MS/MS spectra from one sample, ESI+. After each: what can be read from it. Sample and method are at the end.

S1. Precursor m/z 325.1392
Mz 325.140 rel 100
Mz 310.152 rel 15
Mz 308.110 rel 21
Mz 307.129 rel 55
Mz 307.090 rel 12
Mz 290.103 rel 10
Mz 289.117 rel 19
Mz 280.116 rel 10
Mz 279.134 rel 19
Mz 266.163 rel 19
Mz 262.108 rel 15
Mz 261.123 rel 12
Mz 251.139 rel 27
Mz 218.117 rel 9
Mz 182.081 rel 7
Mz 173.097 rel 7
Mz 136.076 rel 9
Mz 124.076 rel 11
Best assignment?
Fragment formulas: 307.129 C15H19N2O5+, 279.134 C14H19N2O4+, 251.139 C13H19N2O3+. Ion formula C15H21N2O6+; adduct and structure open. (p = 0.99). Elutes at 2.4 min.

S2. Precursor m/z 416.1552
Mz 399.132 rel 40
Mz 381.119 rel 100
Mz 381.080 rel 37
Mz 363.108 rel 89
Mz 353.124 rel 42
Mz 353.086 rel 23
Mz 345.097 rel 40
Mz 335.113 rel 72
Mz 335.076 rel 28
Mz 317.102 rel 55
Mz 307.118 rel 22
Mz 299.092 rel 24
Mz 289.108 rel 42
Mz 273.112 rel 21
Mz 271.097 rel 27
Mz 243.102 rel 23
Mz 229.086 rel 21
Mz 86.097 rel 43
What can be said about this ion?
Ion formula C18H26NO10+; adduct and structure open. (p = 1.00). Elutes at 2.4 min.

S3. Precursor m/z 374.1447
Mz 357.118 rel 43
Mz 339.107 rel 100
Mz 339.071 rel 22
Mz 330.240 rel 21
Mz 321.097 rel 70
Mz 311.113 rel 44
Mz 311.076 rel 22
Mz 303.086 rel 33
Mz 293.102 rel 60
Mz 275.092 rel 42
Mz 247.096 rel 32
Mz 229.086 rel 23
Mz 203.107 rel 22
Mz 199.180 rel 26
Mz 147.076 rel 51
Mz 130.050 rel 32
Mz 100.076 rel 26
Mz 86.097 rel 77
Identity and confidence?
Ion formula C16H24NO9+; adduct and structure open. (p = 0.99). Elutes at 2.5 min.

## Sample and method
Source given for the study: environmental samples
Instrument: Q Exactive
Preparation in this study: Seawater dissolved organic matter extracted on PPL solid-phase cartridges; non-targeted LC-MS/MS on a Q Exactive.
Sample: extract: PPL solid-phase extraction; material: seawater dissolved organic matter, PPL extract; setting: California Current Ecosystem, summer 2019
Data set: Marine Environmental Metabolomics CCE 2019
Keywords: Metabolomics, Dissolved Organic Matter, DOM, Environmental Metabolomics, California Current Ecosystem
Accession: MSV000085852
